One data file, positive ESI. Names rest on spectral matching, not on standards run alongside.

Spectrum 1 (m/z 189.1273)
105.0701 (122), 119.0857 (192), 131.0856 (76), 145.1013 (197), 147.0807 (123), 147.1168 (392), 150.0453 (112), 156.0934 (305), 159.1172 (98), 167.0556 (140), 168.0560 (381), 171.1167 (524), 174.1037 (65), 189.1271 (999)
The ion is C13H17O+. It comes off at 4.9 min.

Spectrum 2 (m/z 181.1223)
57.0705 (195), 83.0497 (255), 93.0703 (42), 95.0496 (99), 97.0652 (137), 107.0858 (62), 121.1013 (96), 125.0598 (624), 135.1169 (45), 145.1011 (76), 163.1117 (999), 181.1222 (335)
Ion C11H17O2+, likely [M+H]+ of C11H16O2; structure open. It comes off at 4.9 min.
Possible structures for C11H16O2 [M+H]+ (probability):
- 0.10 3-methyl-1-(7-oxabicyclo[2.2.1]heptan-2-yl)but-2-en-1-one, CC(C)=CC(=O)C1CC2CCC1O2
- 0.06 2,2-dimethyl-5,6,7,8-tetrahydro-3H-chromen-4-one, CC1(C)CC(=O)C2=C(CCCC2)O1
- 0.03 CC(C)=CC(=O)CC1CCCC1=O (in silico)
- 0.81 none of these

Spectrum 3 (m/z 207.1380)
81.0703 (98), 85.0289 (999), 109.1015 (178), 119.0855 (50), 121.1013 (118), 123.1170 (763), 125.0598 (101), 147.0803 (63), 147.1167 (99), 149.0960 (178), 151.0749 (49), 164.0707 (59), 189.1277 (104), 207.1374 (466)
The ion is C13H19O2+. It comes off at 5.0 min.

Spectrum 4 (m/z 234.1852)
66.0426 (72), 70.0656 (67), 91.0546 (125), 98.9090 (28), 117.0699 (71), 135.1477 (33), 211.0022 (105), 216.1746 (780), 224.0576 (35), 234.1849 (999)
Peaks explained: 216.1746 C15H22N+, 117.0699 C9H9+, 91.0546 C7H7+, 70.0656 C4H8N+. Ion C15H24NO+, likely [M+H]+ of C15H23NO; structure open. It comes off at 5.1 min.

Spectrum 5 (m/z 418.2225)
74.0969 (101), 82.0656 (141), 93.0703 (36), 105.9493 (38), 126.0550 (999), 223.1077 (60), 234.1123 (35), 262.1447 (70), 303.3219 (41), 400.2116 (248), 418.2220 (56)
Best ion formula, uncertain: C23H32NO6+. It comes off at 5.2 min.

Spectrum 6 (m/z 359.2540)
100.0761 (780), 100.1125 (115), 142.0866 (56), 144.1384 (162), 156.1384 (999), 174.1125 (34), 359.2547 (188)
Main product ions: 156.1384 C9H18NO+, 144.1384 C8H18NO+, 100.0761 C5H10NO+. Level 4: C18H34N2O5 | [M+H]+. It comes off at 5.2 min.

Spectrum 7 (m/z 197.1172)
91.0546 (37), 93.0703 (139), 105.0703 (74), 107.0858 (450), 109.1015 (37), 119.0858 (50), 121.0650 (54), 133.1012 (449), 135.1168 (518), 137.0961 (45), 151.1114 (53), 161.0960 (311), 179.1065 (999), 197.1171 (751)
Loliolide, C11H16O3, [M+H]+, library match (level 2). SMILES CC1(C)CC(O)CC2(C)OC(=O)C=C12. (Benzofurans). It comes off at 5.5 min.

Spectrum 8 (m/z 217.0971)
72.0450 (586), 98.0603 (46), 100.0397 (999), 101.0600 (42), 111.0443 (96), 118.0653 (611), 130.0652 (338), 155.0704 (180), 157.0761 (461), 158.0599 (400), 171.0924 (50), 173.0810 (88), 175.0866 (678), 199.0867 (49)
The ion is C12H13N2O2+. Likely class: Indoles and derivatives. It comes off at 5.5 min.

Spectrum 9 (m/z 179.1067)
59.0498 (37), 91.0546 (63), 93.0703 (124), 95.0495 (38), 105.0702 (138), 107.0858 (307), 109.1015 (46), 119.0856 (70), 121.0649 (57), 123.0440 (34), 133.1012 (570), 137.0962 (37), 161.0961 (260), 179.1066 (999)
Peaks explained: 161.0961 C11H13O+, 133.1012 C10H13+, 119.0856 C9H11+, 107.0858 C8H11+, 105.0702 C8H9+, 93.0703 C7H9+. The ion is C11H15O2+. It comes off at 5.8 min.

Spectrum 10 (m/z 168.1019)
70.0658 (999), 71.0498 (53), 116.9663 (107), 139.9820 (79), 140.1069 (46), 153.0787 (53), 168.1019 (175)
Main product ions: 140.1069 C8H14NO+, 71.0498 C4H7O+, 70.0658 C4H8N+. Ion C9H14NO2+, likely [M+H]+ of C9H13NO2; structure open. It comes off at 5.8 min.

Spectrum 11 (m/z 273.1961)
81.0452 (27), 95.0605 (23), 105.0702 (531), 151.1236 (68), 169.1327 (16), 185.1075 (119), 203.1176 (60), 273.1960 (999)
The ion is C17H25N2O+. It comes off at 6.0 min.

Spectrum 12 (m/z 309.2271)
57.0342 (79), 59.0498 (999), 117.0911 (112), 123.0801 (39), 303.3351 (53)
Ion C15H33O6+, likely [M+H]+ of C15H32O6; structure open. Likely class: Organooxygen compounds. It comes off at 6.1 min.
Possible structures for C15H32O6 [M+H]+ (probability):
- 0.28 PPG (5), CC(O)COC(C)COC(C)COC(C)COC(C)CO
- 0.08 CC(O)COCC(C)OC(C)COCC(C)OC(C)CO
- 0.04 CC(O)COC(C)COCC(C)OCC(C)OCC(C)O
- 0.03 OCCCOCCCOCCCOCCCOCCCO
- 0.57 none of these

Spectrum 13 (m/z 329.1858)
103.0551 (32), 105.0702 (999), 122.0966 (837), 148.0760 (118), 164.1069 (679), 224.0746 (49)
The ion is C19H25N2O3+. It comes off at 6.1 min.

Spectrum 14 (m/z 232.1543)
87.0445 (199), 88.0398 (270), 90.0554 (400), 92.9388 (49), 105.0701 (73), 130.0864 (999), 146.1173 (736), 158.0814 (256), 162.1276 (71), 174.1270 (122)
The ion is C11H22NO4+. Likely class: Carboxylic acids and derivatives. It comes off at 6.1 min.

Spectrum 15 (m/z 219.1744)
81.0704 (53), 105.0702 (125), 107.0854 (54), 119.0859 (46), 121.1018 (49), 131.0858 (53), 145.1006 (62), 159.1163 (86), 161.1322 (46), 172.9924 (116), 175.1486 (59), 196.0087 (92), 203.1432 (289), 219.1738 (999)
Peaks explained: 203.1432 C14H19O+, 175.1486 C13H19+, 159.1163 C12H15+, 145.1006 C11H13+, 107.0854 C8H11+, 105.0702 C8H9+. The ion is C15H23O+. It comes off at 6.2 min.

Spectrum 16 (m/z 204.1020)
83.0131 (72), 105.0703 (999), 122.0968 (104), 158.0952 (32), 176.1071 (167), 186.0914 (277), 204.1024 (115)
Fragments: 186.0914 C12H12NO+, 176.1071 C11H14NO+, 122.0968 C8H12N+, 105.0703 C8H9+, 83.0131 C4H3O2+. Ion C12H14NO2+, likely [M+H]+ of C12H13NO2; structure open. It comes off at 6.2 min.
Possible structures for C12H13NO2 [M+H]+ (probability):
- 0.19 O=CC=CC(=O)NCCc1ccccc1 (in silico)
- 0.81 none of these

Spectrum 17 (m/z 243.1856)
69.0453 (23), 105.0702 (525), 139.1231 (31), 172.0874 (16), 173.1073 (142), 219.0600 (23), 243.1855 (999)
Fragment formulas: 173.1073 C11H13N2+, 139.1231 C8H15N2+, 105.0702 C8H9+, 69.0453 C3H5N2+. Ion C16H23N2+, likely [M]+ of C16H23N2; structure open. It comes off at 6.2 min.
Possible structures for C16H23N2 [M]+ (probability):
- 0.16 CCCCCn1cc[n+](CCc2ccccc2)c1 (in silico)
- 0.84 none of these

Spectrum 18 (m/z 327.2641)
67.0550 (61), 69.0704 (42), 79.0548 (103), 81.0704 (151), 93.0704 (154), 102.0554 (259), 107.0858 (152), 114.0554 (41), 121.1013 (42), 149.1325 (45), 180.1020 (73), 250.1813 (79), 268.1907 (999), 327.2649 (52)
The ion is C18H35N2O3+. It comes off at 6.2 min.

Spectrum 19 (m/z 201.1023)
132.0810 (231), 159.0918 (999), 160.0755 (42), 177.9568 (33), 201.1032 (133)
The ion is C12H13N2O+. It comes off at 6.2 min.

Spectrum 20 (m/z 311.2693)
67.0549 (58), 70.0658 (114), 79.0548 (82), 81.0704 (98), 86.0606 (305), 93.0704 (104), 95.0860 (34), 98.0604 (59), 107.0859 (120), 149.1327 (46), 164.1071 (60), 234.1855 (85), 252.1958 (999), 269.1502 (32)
Assigned ions: 252.1958 C15H26NO2+, 107.0859 C8H11+, 86.0606 C4H8NO+. The ion is C18H35N2O2+. It comes off at 6.3 min.

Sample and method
Source: Rivularia sp.
Acquired on: Q Exactive HF
Study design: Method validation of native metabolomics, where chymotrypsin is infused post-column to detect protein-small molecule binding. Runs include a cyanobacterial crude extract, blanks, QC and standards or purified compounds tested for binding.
Material: cyanobacterial biofilm crude extract
Data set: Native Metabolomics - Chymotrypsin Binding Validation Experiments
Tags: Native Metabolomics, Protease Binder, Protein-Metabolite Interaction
